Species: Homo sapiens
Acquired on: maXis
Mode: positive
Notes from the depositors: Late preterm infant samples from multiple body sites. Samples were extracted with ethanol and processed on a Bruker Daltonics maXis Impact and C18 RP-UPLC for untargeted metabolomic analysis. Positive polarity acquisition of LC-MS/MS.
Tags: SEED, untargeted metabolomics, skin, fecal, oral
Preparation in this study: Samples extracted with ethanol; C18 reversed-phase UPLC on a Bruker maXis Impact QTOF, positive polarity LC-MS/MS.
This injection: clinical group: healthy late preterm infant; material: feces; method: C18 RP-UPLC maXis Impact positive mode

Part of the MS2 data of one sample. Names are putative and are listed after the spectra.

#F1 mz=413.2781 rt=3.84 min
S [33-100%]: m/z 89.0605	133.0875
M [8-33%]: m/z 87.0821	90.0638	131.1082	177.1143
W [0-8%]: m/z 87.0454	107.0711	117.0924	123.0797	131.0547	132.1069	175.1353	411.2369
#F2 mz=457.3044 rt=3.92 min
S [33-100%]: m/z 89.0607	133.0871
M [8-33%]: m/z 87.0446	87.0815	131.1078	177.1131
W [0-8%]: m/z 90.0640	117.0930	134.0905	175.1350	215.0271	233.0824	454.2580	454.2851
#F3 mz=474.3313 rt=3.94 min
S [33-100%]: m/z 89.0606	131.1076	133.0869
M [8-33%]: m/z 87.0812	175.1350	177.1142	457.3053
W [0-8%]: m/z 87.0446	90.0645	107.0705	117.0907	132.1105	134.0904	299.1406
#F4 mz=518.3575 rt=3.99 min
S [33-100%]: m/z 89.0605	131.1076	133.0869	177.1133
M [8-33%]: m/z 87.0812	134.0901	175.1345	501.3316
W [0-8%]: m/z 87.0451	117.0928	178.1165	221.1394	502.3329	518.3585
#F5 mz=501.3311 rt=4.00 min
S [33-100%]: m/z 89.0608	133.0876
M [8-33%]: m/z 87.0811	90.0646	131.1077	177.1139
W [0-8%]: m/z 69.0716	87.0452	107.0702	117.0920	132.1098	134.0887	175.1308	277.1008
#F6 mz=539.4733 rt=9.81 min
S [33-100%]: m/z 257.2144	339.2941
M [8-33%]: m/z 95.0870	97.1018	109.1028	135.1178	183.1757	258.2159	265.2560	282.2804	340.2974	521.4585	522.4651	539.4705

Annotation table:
F1 (413.2781): Likely formula C19H40O9 ([M+H]+, ion C19H41O9+). Likely class: Organooxygen compounds.
Annotated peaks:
87.0821 = C5H11O+
89.0605 = C4H9O2+
107.0711 = C4H11O3+
117.0924 = C6H13O2+
131.1082 = C7H15O2+
133.0875 = C6H13O3+
177.1143 = C8H17O4+
Possible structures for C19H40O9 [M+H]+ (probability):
11% CCCOCCOCCOCCOCCOCCOCCOCCOCCO
4% CC(C)OCCOCCOCCOCCOCCOCCOCCOCCO
85% something else
F2 (457.3044): Likely formula C21H44O10 ([M+H]+, ion C21H45O10+). Likely class: Organooxygen compounds.
Annotated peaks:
87.0446 = C4H7O2+
87.0815 = C5H11O+
89.0607 = C4H9O2+
117.0930 = C6H13O2+
131.1078 = C7H15O2+
133.0871 = C6H13O3+
175.1350 = C9H19O3+
177.1131 = C8H17O4+
Possible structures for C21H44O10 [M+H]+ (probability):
21% CCCOCCOCCOCCOCCOCCOCCOCCOCCOCCO
9% CC(C)OCCOCCOCCOCCOCCOCCOCCOCCOCCO
70% something else
F3 (474.3313): Likely formula C21H44O10 ([M+NH4]+, ion C21H48NO10+). Likely class: Organooxygen compounds.
Annotated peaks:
87.0446 = C4H7O2+
87.0812 = C5H11O+
89.0606 = C4H9O2+
107.0705 = C4H11O3+
117.0907 = C6H13O2+
131.1076 = C7H15O2+
133.0869 = C6H13O3+
175.1350 = C9H19O3+
177.1142 = C8H17O4+
457.3053 = C21H45O10+
Possible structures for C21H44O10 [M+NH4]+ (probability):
30% CCCOCCOCCOCCOCCOCCOCCOCCOCCOCCO
21% CC(C)OCCOCCOCCOCCOCCOCCOCCOCCOCCO
3% CCCC(O)COCCOCCOCCOCCOCCOCCOCCOCCO
46% something else
F4 (518.3575): Likely formula C23H48O11 ([M+NH4]+, ion C23H52NO11+). Likely class: Organooxygen compounds.
Annotated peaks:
87.0451 = C4H7O2+
87.0812 = C5H11O+
89.0605 = C4H9O2+
117.0928 = C6H13O2+
131.1076 = C7H15O2+
133.0869 = C6H13O3+
175.1345 = C9H19O3+
177.1133 = C8H17O4+
221.1394 = C10H21O5+
501.3316 = C23H49O11+
518.3585 = precursor
Possible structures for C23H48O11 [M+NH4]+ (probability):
22% CCCOCCOCCOCCOCCOCCOCCOCCOCCOCCOCCO
18% CC(C)OCCOCCOCCOCCOCCOCCOCCOCCOCCOCCO
60% something else
F5 (501.3311): Ion formula C23H49O11+; adduct and structure open. This ion alone may not settle the call.
Annotated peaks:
69.0716 = C5H9+
87.0452 = C4H7O2+
87.0811 = C5H11O+
89.0608 = C4H9O2+
107.0702 = C4H11O3+
117.0920 = C6H13O2+
131.1077 = C7H15O2+
133.0876 = C6H13O3+
177.1139 = C8H17O4+
F6 (539.4733): Likely formula C33H62O5 ([M+H]+, ion C33H63O5+). Likely class: Glycerolipids.
Annotated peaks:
95.0870 = C7H11+
97.1018 = C7H13+
109.1028 = C8H13+
135.1178 = C10H15+
183.1757 = C12H23O+
257.2144 = C15H29O3+
265.2560 = C18H33O+
339.2941 = C21H39O3+
521.4585 = C33H61O4+
539.4705 = precursor
